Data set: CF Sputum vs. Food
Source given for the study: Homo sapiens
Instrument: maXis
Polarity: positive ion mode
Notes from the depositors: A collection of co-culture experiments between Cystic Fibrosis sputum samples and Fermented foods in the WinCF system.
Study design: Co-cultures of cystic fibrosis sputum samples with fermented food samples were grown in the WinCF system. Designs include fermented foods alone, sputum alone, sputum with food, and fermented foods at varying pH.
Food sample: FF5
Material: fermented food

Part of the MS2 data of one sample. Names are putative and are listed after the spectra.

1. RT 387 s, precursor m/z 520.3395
MZ=380.1463|INT=7,
MZ=371.1849|INT=7,
MZ=339.2527|INT=11 C20H35O4+,
MZ=327.1501|INT=7,
MZ=303.1928|INT=8,
MZ=282.9548|INT=7,
MZ=279.1965|INT=7 C17H27O3+,
MZ=258.1161|INT=7,
MZ=251.1191|INT=7,
MZ=222.0143|INT=7,
MZ=211.1530|INT=8,
MZ=205.0909|INT=7,
MZ=191.1343|INT=9,
MZ=185.0750|INT=15,
MZ=184.0721|INT=100,
MZ=124.9985|INT=16,
MZ=86.0945|INT=14,
MZ=74.9381|INT=7
2. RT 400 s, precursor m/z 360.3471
MZ=360.3502|INT=38 C21H46NO3+ precursor,
MZ=300.3102|INT=13,
MZ=299.3139|INT=13,
MZ=298.3114|INT=100 C19H40NO+ loss of C2H6O2,
MZ=275.2148|INT=8,
MZ=272.2975|INT=9,
MZ=241.2117|INT=9,
MZ=226.9048|INT=11,
MZ=187.0972|INT=9,
MZ=175.1170|INT=10,
MZ=173.1287|INT=9,
MZ=173.0189|INT=9,
MZ=131.0843|INT=9,
MZ=121.1040|INT=9,
MZ=105.0329|INT=9,
MZ=89.0780|INT=9,
MZ=87.0429|INT=10,
MZ=83.0537|INT=10
3. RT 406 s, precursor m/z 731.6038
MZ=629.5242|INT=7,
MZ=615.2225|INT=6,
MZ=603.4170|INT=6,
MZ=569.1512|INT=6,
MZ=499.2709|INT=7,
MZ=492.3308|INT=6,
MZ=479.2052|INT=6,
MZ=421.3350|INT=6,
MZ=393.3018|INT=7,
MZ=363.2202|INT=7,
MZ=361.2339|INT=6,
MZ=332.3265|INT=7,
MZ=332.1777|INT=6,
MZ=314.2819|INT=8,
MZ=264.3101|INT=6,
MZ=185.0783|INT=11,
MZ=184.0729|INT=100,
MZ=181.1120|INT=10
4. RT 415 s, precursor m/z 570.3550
MZ=570.3511|INT=40 C30H53NO7P+ precursor,
MZ=554.6531|INT=13,
MZ=552.3569|INT=26,
MZ=505.0978|INT=14,
MZ=485.1505|INT=15,
MZ=437.3229|INT=14,
MZ=383.2340|INT=17 C21H36O4P+,
MZ=360.2526|INT=15 C22H34NO3+,
MZ=332.2178|INT=15,
MZ=313.2680|INT=15,
MZ=313.0816|INT=14,
MZ=293.2122|INT=14 C18H29O3+,
MZ=273.1873|INT=13,
MZ=269.2094|INT=14,
MZ=184.0733|INT=100,
MZ=109.0990|INT=13,
MZ=104.1057|INT=16,
MZ=98.9842|INT=13 H4O4P+
5. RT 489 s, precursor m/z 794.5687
MZ=782.5472|INT=14,
MZ=655.5581|INT=20,
MZ=654.5490|INT=36 C42H72NO4+,
MZ=653.5501|INT=78,
MZ=652.5634|INT=14,
MZ=651.5381|INT=12 C43H71O4+,
MZ=608.5561|INT=18,
MZ=606.5556|INT=31,
MZ=605.5485|INT=39 C39H73O4+,
MZ=522.5910|INT=14,
MZ=457.3629|INT=13,
MZ=342.3049|INT=12,
MZ=283.0248|INT=13,
MZ=264.2668|INT=15,
MZ=185.0726|INT=21,
MZ=184.0733|INT=100,
MZ=148.0938|INT=14,
MZ=107.0880|INT=13

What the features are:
1 (520.3395): [M+H]+ of LPC 18:2, C26H50NO7P (rule-based lipid annotation).
2 (360.3471): Composition C21H46NO3+; not identified further.
Possible structures for C21H46NO3 [M]+ (probability): bis(2-hydroxyethyl)-(2-hydroxyhexadecyl)-methylazanium, CCCCCCCCCCCCCCC(O)C[N+](C)(CCO)CCO, p=14%; none of these, p=86%
3 (731.6038): Level 3: SM 36:1;O2 | C41H83N2O6P | [M+H]+. Only the total of carbons and double bonds is known.
4 (570.3550): LPC 22:5, C30H52NO7P, [M+H]+; lysophosphatidylcholine by its class-specific fragments.
5 (794.5687): Composition C45H81NO8P+; not identified further. Class: Glycerophospholipids.
